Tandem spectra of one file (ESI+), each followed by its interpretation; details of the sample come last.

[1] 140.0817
strong (>30%): 98.072 [C4H8N3+ loss of C2H2O] 116.972 122.072 [C6H8N3+ loss of H2O] 140.082 [C6H10N3O+ (precursor)]
medium (5-30%): 56.050 [C3H6N+ loss of C3H4N2O] 57.936 58.066 [C3H8N+ loss of C3H2N2O] 59.061 [C2H7N2+ loss of C4H3NO] 97.076 [C5H9N2+ loss of HNCO] 98.097 98.962 99.056 [C4H7N2O+ loss of C2H3N] 123.056 [C6H7N2O+ loss of NH3] 123.092
weak (<5%): 51.065 57.045 58.029 68.050 70.066 71.061 73.911 74.097 81.045 82.066 83.061 95.061 [C5H7N2+ loss of CH3NO] 99.092 108.043 111.092 112.087
Interpretation: C6H10N3O+; most likely C6H9N3O as [M+H]+. No structure assigned. (p = 0.98). Retention time: 1062 s.

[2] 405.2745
strong (>30%): 84.045 [C4H6NO+] 129.066 [C5H9N2O2+] 130.050 [C5H8NO3+] 147.076 [C5H11N2O3+] 259.205 [C18H27O+]
medium (5-30%): 83.061 [C4H7N2+] 101.071 [C4H9N2O+] 105.070 119.085 133.101 [C10H13+] 147.117 [C11H15+] 159.117 [C12H15+] 161.132 [C12H17+] 173.132 [C13H17+] 241.195 388.249 [C23H34NO4+ loss of NH3] 405.275 [C23H37N2O4+ (precursor)]
weak (<5%): 81.070 [C6H9+] 99.997 107.086 [C8H11+] 110.955 145.101 [C11H13+] 149.132 157.091 175.148 185.133 [C14H17+] 199.148 [C15H19+] 219.232 221.945 279.116 279.745 360.252 366.026
Interpretation: Level 3: related to the [M+H]+ ion of a known compound, CCCCCCCCCCCC(=O)NC(CCC(N)=O)C(=O)O, with +C6H4 (+76.0313 Da). (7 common, 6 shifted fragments) That gives C23H36N2O4 ([M+H]+). The scaffold is a hypothesis. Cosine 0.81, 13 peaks. Retention time: 1066 s.

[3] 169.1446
strong (>30%): 85.077 [C4H9N2+ loss of C4H8N2] 111.092 [C6H11N2+ loss of C2H6N2] 169.145 [C8H17N4+ (precursor)]
medium (5-30%): 59.061 [C2H7N2+] 70.066 [C4H8N+ loss of C4H9N3] 72.081 [C4H10N+ loss of C4H7N3] 83.061 [C4H7N2+ loss of C4H10N2] 84.056 [C3H6N3+ loss of C5H11N] 84.081 [C5H10N+ loss of C3H7N3] 86.061 86.097 [C5H12N+ loss of C3H5N3] 98.072 [C4H8N3+ loss of C4H9N] 109.076 [C6H9N2+ loss of C2H8N2] 110.072 [C5H8N3+ loss of C3H9N] 112.087 [C5H10N3+ loss of C3H7N] 114.103 [C5H12N3+ loss of C3H5N] 126.103 [C6H12N3+ loss of C2H5N] 127.098 [C5H11N4+ loss of C3H6] 127.111 128.082 128.118 [C6H14N3+ loss of C2H3N] 142.134 [C7H16N3+ loss of HCN] 151.098 152.082 152.118 [C8H14N3+ loss of NH3]
weak (<5%): 56.050 68.050 69.045 97.077 113.108 [C6H13N2+ loss of C2H4N2] 124.087 125.082 125.107 [C7H13N2+ loss of CH4N2] 126.066 127.087 136.074
Interpretation: Composition C8H17N4+; not identified further. (p = 0.99). Retention time: 1064 s.

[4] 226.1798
strong (>30%): 81.071 [C6H9+] 95.086 [C7H11+] 107.086 [C8H11+] 131.086 [C10H11+ loss of C3H13NO2] 163.148 [C12H19+ loss of CH5NO2] 173.133 [C13H17+ loss of 2 H2O + NH3] 209.154 [C13H21O2+ loss of NH3] 226.180 [C13H24NO2+ (precursor)]
medium (5-30%): 67.055 [C5H7+] 69.071 [C5H9+] 79.055 [C6H7+] 83.086 [C6H11+] 91.055 [C7H7+] 93.070 [C7H9+] 97.065 [C6H9O+] 97.101 [C7H13+] 105.070 [C8H9+] 109.102 [C8H13+] 111.081 [C7H11O+] 114.957 115.964 117.980 121.101 [C9H13+] 125.096 [C8H13O+] 139.988 140.996 143.959 145.101 [C11H13+ loss of C2H11NO2] 147.117 [C11H15+ loss of C2H9NO2] 149.133 [C11H17+ loss of C2H7NO2] 161.970 180.175 [C12H22N+ loss of CH2O2] 181.159 [C12H21O+ loss of CH3NO] 184.986 191.143 [C13H19O+ loss of H2O + NH3] 208.169 [C13H22NO+ loss of H2O]
Interpretation: Composition C13H24NO2+; not identified further. (p = 1.00). Retention time: 1065 s.

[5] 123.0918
strong (>30%): 123.092 [C7H11N2+ (precursor)]
medium (5-30%): 81.045 [C4H5N2+ loss of C3H6] 81.070 [C6H9+ loss of CH2N2] 82.053 82.066 [C5H8N+ loss of C2H3N] 83.056 95.061 [C5H7N2+ loss of C2H4] 96.045 96.056
weak (<5%): 54.035 [C3H4N+ loss of C4H7N] 70.066 [C4H8N+ loss of C3H3N] 74.093 80.050 [C5H6N+ loss of C2H5N] 82.040 101.099 120.891
Interpretation: Composition C7H11N2+; not identified further. (p = 1.00). Retention time: 1064 s.

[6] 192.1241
strong (>30%): 192.124 [C9H14N5+ (precursor)]
medium (5-30%): 72.045 96.996 109.076 [C6H9N2+ loss of C3H5N3] 110.072 [C5H8N3+ loss of C4H6N2] 111.079 112.087 [C5H10N3+ loss of C4H4N2] 124.087 [C6H10N3+ loss of C3H4N2] 149.082 [C7H9N4+ loss of C2H5N] 150.103 [C8H12N3+ loss of CH2N2] 151.098 [C7H11N4+ loss of C2H3N] 165.114 [C8H13N4+ loss of HCN] 175.098 [C9H11N4+ loss of NH3]
weak (<5%): 59.061 [C2H7N2+] 60.056 68.050 [C4H6N+] 70.066 [C4H8N+] 78.985 83.061 [C4H7N2+] 85.077 [C4H9N2+] 97.077 [C5H9N2+ loss of C4H5N3] 108.056 [C5H6N3+ loss of C4H8N2] 111.092 [C6H11N2+ loss of C3H3N3] 120.011 122.071 [C6H8N3+ loss of C3H6N2] 123.964 133.076 [C8H9N2+ loss of CH5N3] 134.071 [C7H8N3+ loss of C2H6N2] 136.087 [C7H10N3+ loss of C2H4N2] 138.103 [C7H12N3+ loss of C2H2N2] 148.087 [C8H10N3+ loss of CH4N2] 150.022 150.078 [C6H8N5+ loss of C3H6] 150.090 [C7H10N4+•] 152.106 [C7H12N4+•] 163.098 [C8H11N4+ loss of CH3N]
Interpretation: Composition C9H14N5+; not identified further. (p = 1.00). Retention time: 1062 s.

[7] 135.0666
strong (>30%): 135.067 [C6H7N4+ (precursor)]
medium (5-30%): 67.030 [C3H3N2+ loss of C3H4N2] 93.045 [C5H5N2+ loss of CH2N2] 94.053 [C5H6N2+•] 108.056 [C5H6N3+ loss of HCN]
weak (<5%): 69.932 74.992 81.045 [C4H5N2+ loss of C2H2N2] 85.980 91.001 94.040 [C4H4N3+ loss of C2H3N] 107.086 108.069
Interpretation: Composition C6H7N4+; not identified further. (p = 1.00). Retention time: 1064 s.

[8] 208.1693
strong (>30%): 173.133 [C13H17+ loss of H2O + NH3] 191.143 [C13H19O+ loss of NH3] 208.169 [C13H22NO+ (precursor)]
medium (5-30%): 56.050 [C3H6N+] 59.061 67.055 [C5H7+] 70.066 [C4H8N+] 81.070 [C6H9+] 83.061 93.070 [C7H9+] 95.086 [C7H11+] 97.076 98.072 107.086 [C8H11+] 109.076 110.071 111.092 112.087 122.071 124.087 128.107 [C7H14NO+ loss of C6H8] 131.086 [C10H11+ loss of C3H11NO] 137.082 147.117 [C11H15+ loss of C2H7NO] 149.082 149.133 [C11H17+ loss of C2H5NO] 150.103 151.097 153.113 163.148 [C12H19+ loss of CH3NO] 165.077 165.113 166.109 167.092 191.092 191.129
Interpretation: Composition C13H22NO+; not identified further. This ion alone may not settle the call. (p = 0.94). Retention time: 1067 s.

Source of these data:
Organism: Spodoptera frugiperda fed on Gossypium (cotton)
Instrument: Q Exactive
Preparation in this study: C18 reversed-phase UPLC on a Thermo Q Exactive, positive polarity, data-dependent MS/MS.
Material: larval midgut content
Method: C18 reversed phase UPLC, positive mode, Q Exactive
Title: Massive Cotton pos gutcontent faeces
